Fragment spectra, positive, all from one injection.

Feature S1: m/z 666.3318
FAINT: m/z 105.054, 156.074, 70.037, 191.091, 259.117
MODERATE: m/z 87.044 [C4H7O2+], 173.081 [C8H13O4+]
INTENSE: m/z 69.033 [C4H5O+], 155.070 [C8H11O3+]
ID: C30H52NO15+; most likely C30H48O15 as [M+NH4]+. No structure assigned. Class: Carboxylic acids and derivatives. Eluted at 14.5 min.
Ranked candidates for C30H48O15 [M+NH4]+: 17% CCOC(=O)CC(C)OC(=O)CC(C)OC(=O)CC(C)OC(=O)CC(C)OC(=O)CC(C)OC(=O)CC(C)OC(=O)CC(C)O (in silico); 83% other

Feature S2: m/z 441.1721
FAINT: m/z 207.064 [C11H11O4+], 101.059 [C5H9O2+], 149.096 [C10H13O+], 105.070, 121.065, 109.101, 161.096, 107.085, 131.086, 157.101, 225.127, 161.133, 145.101, 431.998
MODERATE: m/z 341.120 [C14H22NaO8+], 441.173 [C19H30NaO10+ precursor], 281.099 [C12H18NaO6+], 149.023 [C8H5O3+], 169.047 [C6H10NaO4+]
INTENSE: m/z 295.115 [C13H20NaO6+], 255.083 [C10H16NaO6+], 209.078 [C9H14NaO4+], 381.151 [C17H26NaO8+], 195.062 [C8H12NaO4+]
ID: C19H30NaO10+; most likely C19H30O10 as [M+Na]+. No structure assigned. Class: Carboxylic acids and derivatives. Eluted at 15.2 min.

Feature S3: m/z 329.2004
FAINT: m/z 327.185, 189.078, 313.169 [C22H21N2+], 158.096 [C11H12N+], 315.180
MODERATE: m/z 314.177 [C22H22N2+•]
INTENSE: m/z 329.201 [C23H25N2+ precursor]
ID: Best ion formula, uncertain: C23H25N2+. Eluted at 14.2 min.

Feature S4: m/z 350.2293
FAINT: m/z 332.222, 126.022, 144.849, 331.000
MODERATE: m/z 288.229 [C17H31NNaO+]
INTENSE: m/z 350.230 [C18H33NNaO4+ precursor]
ID: Composition C18H33NNaO4+; not identified further. Eluted at 14.6 min.

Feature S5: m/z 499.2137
FAINT: m/z 385.146 [C16H26NaO9+], 127.037 [C4H8NaO3+]
MODERATE: m/z 499.215 [C22H36NaO11+ precursor], 223.094 [C10H16NaO4+], 195.062 [C8H12NaO4+], 227.089 [C9H16NaO5+], 399.162 [C17H28NaO9+], 281.099 [C12H18NaO6+]
INTENSE: m/z 309.130 [C14H22NaO6+], 209.078 [C9H14NaO4+], 295.115 [C13H20NaO6+], 395.167 [C18H28NaO8+], 313.125 [C13H22NaO7+], 213.073 [C8H14NaO5+], 299.110 [C12H20NaO7+]
ID: C22H36NaO11+; most likely C22H36O11 as [M+Na]+. No structure assigned. Eluted at 14.9 min.

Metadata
Source given for the study: environmental samples
MS platform: Q Exactive
Preparation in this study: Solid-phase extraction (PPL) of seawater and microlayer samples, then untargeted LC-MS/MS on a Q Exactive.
Extract: solid-phase extraction (PPL)
Material: dissolved organic matter
Setting: seaspray mesocosm
Project: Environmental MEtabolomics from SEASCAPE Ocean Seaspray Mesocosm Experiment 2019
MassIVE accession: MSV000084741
